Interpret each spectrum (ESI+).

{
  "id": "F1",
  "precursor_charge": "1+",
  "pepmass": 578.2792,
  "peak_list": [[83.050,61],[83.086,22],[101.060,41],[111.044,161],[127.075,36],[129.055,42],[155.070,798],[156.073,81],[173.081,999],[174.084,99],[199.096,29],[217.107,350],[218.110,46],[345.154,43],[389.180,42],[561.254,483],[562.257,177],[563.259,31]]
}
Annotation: Likely formula C26H40O13 ([M+NH4]+, ion C26H44NO13+). Class: Carboxylic acids and derivatives. Confidence 0.95. Elutes at 4.5 min.
Peaks:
- 561.254 C26H41O13+ (NH3 lost)
- 389.180 C18H29O9+ (C8H15NO4 lost)
- 345.154 C16H25O8+
- 217.107 C10H17O5+
- 173.081 C8H13O4+
- 155.070 C8H11O3+
- 129.055 C6H9O3+
- 111.044 C6H7O2+
- 101.060 C5H9O2+
- 83.050 C5H7O+

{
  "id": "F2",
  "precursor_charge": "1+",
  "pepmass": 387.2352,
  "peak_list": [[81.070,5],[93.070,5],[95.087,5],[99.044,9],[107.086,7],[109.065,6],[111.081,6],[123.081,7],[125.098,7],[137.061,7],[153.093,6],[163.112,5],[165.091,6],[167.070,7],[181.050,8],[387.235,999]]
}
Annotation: Likely formula C18H36O7 ([M+Na]+, ion C18H36NaO7+). This ion alone may not settle the call. Confidence 0.92. Elutes at 3.3 min.
Peaks:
- 387.235 C18H36NaO7+ precursor
- 167.070 C9H11O3+
- 165.091 C10H13O2+
- 163.112 C11H15O+
- 111.081 C7H11O+
- 109.065 C7H9O+
- 107.086 C8H11+
- 99.044 C5H7O2+
- 93.070 C7H9+
- 81.070 C6H9+

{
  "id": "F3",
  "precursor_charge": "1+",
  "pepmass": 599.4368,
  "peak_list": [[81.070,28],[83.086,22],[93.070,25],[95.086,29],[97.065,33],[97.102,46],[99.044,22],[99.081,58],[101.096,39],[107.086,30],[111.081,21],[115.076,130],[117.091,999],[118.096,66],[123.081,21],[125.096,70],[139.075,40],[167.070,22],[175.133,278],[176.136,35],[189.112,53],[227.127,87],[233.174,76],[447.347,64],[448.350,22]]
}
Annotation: [M+H]+ of C30H62O11: PPG (10), CC(O)COC(C)COC(C)COC(C)COC(C)COC(C)COC(C)COC(C)COC(C)COC(C)CO, or an isomer much like it. Class: Organooxygen compounds. Confidence 0.93. Elutes at 4.5 min.
Peaks:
- 233.174 C12H25O4+
- 227.127 C12H19O4+
- 189.112 C9H17O4+
- 175.133 C9H19O3+
- 117.091 C6H13O2+
- 115.076 C6H11O2+
- 99.081 C6H11O+
- 97.102 C7H13+
Candidates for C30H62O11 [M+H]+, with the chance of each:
- PPG (10), CC(O)COC(C)COC(C)COC(C)COC(C)COC(C)COC(C)COC(C)COC(C)COC(C)CO (49%)
- CC(O)COC(C)COC(C)COC(C)COC(C)COCC(C)OCC(C)OCC(C)OCC(C)OCC(C)O (9%)
- none of these (42%)

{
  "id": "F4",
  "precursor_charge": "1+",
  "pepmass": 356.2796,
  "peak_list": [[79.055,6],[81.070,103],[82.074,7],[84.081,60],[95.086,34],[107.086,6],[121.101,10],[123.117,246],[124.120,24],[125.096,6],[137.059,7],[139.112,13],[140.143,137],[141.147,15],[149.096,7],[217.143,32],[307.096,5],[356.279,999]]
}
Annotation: Composition C20H38NO4+; not identified further. Class: Fatty Acyls. Confidence 1.00. Elutes at 3.9 min.
Peaks:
- 356.279 C20H38NO4+ precursor
- 217.143 C11H21O4+ (C9H17N lost)
- 140.143 C9H18N+
- 139.112 C9H15O+
- 123.117 C9H15+
- 95.086 C7H11+
- 84.081 C5H10N+
- 81.070 C6H9+

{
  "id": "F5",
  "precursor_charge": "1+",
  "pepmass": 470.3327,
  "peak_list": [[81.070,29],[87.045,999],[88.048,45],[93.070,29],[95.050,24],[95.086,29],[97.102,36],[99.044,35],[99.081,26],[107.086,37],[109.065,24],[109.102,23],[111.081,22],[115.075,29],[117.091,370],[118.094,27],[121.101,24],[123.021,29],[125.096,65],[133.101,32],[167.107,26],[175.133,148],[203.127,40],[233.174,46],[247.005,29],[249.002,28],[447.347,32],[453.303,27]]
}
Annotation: Likely formula C22H44O9 ([M+NH4]+, ion C22H48NO9+). Confidence 0.92. Elutes at 4.2 min.
Peaks:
- 233.174 C12H25O4+
- 203.127 C10H19O4+
- 175.133 C9H19O3+
- 117.091 C6H13O2+
- 87.045 C4H7O2+

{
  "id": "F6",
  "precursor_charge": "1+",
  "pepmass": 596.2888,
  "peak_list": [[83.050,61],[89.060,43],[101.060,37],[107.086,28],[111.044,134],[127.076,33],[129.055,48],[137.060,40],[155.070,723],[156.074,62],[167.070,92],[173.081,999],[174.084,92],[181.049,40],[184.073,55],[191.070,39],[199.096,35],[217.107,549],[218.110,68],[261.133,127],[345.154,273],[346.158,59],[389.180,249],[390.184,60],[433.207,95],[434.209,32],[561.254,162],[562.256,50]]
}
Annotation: Likely formula C26H42O14 ([M+NH4]+, ion C26H46NO14+). Class: Carboxylic acids and derivatives. Confidence 0.90. Elutes at 3.8 min.
Peaks:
- 561.254 C26H41O13+ (H2O + NH3 lost)
- 433.207 C20H33O10+ (C6H13NO4 lost)
- 389.180 C18H29O9+
- 345.154 C16H25O8+
- 261.133 C12H21O6+
- 217.107 C10H17O5+
- 181.049 C9H9O4+
- 173.081 C8H13O4+
- 167.070 C9H11O3+
- 155.070 C8H11O3+
- 129.055 C6H9O3+
- 111.044 C6H7O2+
- 89.060 C4H9O2+
- 83.050 C5H7O+
Candidates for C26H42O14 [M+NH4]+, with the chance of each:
- O=C(O)CCCCC(=O)OCCOCCOC(=O)CCCCC(=O)OCCOCCOC(=O)CCCCC(=O)O (in silico) (19%)
- none of these (81%)

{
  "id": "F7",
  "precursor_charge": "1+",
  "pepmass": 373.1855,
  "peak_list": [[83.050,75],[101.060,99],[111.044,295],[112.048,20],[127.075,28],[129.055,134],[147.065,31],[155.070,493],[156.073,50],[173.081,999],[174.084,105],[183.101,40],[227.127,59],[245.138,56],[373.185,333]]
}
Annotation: Composition C18H29O8+; not identified further. Confidence 0.92. Elutes at 4.3 min.
Peaks:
- 373.185 C18H29O8+ precursor
- 245.138 C12H21O5+ (C6H8O3 lost)
- 227.127 C12H19O4+ (C6H10O4 lost)
- 183.101 C10H15O3+ (C8H14O5 lost)
- 173.081 C8H13O4+
- 155.070 C8H11O3+
- 129.055 C6H9O3+
- 111.044 C6H7O2+
- 101.060 C5H9O2+
- 83.050 C5H7O+

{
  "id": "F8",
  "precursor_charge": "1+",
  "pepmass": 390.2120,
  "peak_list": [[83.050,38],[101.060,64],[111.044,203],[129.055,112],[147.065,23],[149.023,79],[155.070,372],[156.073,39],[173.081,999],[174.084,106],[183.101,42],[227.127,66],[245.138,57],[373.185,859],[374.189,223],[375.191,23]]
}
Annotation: Likely formula C18H28O8 ([M+NH4]+, ion C18H32NO8+). Class: Carboxylic acids and derivatives. Confidence 0.99. Elutes at 4.3 min.
Peaks:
- 373.185 C18H29O8+ (NH3 lost)
- 245.138 C12H21O5+ (C6H11NO3 lost)
- 227.127 C12H19O4+ (C6H13NO4 lost)
- 183.101 C10H15O3+
- 173.081 C8H13O4+
- 155.070 C8H11O3+
- 149.023 C8H5O3+
- 129.055 C6H9O3+
- 111.044 C6H7O2+
- 101.060 C5H9O2+
Candidates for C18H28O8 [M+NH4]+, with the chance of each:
- O=C1CCCCC(=O)OCCOC(=O)CCCCC(=O)OCCCCO1 (in silico) (11%)
- none of these (89%)

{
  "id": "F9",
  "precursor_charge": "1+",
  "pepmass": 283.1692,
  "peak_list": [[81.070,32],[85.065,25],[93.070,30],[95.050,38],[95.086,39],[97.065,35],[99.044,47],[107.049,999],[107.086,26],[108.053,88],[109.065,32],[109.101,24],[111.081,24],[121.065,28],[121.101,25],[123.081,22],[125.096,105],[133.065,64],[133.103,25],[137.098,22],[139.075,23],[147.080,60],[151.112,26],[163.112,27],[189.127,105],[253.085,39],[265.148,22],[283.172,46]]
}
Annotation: Composition C19H23O2+; not identified further. Confidence 1.00. Elutes at 3.4 min.
Peaks:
- 283.172 C19H23O2+ precursor
- 189.127 C13H17O+ (C6H6O lost)
- 147.080 C10H11O+ (C9H12O lost)
- 133.065 C9H9O+ (C10H14O lost)
- 107.049 C7H7O+ (C12H16O lost)
- 99.044 C5H7O2+ (C14H16 lost)
Candidates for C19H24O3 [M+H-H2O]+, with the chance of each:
- Centrolobol, Oc1ccc(CCCCC(O)CCc2ccc(O)cc2)cc1 (10%)
- none of these (90%)

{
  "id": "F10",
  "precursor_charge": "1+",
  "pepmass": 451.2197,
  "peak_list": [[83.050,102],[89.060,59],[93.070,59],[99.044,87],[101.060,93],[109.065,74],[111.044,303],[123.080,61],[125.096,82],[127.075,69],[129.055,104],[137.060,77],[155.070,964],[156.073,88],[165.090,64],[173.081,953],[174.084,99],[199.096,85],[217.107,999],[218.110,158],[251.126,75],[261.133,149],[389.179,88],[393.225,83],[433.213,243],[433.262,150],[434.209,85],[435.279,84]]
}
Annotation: Likely formula C20H34O11 ([M+H]+, ion C20H35O11+). Class: Carboxylic acids and derivatives. Confidence 0.97. Elutes at 3.1 min.
Peaks:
- 389.179 C18H29O9+ (C2H6O2 lost)
- 261.133 C12H21O6+ (C8H14O5 lost)
- 217.107 C10H17O5+
- 199.096 C10H15O4+
- 173.081 C8H13O4+
- 165.090 C10H13O2+
- 155.070 C8H11O3+
- 137.060 C8H9O2+
- 129.055 C6H9O3+
- 127.075 C7H11O2+
- 111.044 C6H7O2+
- 109.065 C7H9O+
- 101.060 C5H9O2+
- 99.044 C5H7O2+
- 93.070 C7H9+
- 89.060 C4H9O2+
- 83.050 C5H7O+
Candidates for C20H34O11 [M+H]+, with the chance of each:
- O=C(O)CCCCC(=O)OCCOCCOC(=O)CCCCC(=O)OCCOCCO (in silico) (8%)
- O=C(CCCCC(=O)OCCOCCOC(=O)CCCCC(=O)OCCO)OCCO (in silico) (6%)
- none of these (86%)

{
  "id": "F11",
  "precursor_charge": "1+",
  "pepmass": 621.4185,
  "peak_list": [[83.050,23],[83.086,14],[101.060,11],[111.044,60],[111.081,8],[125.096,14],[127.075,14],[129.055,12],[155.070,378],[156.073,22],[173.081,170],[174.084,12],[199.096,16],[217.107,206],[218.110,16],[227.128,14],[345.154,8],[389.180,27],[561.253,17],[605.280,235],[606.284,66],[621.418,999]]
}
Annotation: [M+Na]+ of C30H62O11: PPG (10), CC(O)COC(C)COC(C)COC(C)COC(C)COC(C)COC(C)COC(C)COC(C)COC(C)CO, or an isomer much like it. This ion alone may not settle the call. Confidence 0.91. Elutes at 4.5 min.
Peaks:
- 621.418 C30H62NaO11+ precursor
- 217.107 C10H17O5+
- 199.096 C10H15O4+
- 173.081 C8H13O4+
- 155.070 C8H11O3+
- 111.044 C6H7O2+
- 83.050 C5H7O+

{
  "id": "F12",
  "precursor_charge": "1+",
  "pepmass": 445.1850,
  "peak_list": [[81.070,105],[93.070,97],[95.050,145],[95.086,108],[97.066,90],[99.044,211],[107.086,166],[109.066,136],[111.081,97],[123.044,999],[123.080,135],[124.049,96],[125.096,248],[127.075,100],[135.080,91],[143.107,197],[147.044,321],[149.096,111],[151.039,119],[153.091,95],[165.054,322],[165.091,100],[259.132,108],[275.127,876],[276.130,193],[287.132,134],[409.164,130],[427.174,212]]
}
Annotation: Formula only (level 4): ion C24H29O8+; adduct uncertain. Elutes at 3.4 min.
Peaks:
- 427.174 C24H27O7+ (H2O lost)
- 409.164 C24H25O6+ (2 H2O lost)
- 275.127 C16H19O4+ (C8H10O4 lost)
- 259.132 C16H19O3+ (C8H10O5 lost)
- 165.091 C10H13O2+
- 165.054 C9H9O3+
- 153.091 C9H13O2+
- 151.039 C8H7O3+
- 147.044 C9H7O2+
- 143.107 C8H15O2+
- 127.075 C7H11O2+
- 123.044 C7H7O2+
- 111.081 C7H11O+
- 107.086 C8H11+
- 99.044 C5H7O2+
- 95.086 C7H11+
- 95.050 C6H7O+
- 93.070 C7H9+
- 81.070 C6H9+

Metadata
Listed for the study as a whole: Homo sapiens, environmental samples
MS platform: Orbitrap (Q-Exactive)
Preparation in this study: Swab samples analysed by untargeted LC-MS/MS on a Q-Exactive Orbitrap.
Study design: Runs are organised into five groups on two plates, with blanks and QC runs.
This injection: material: swab
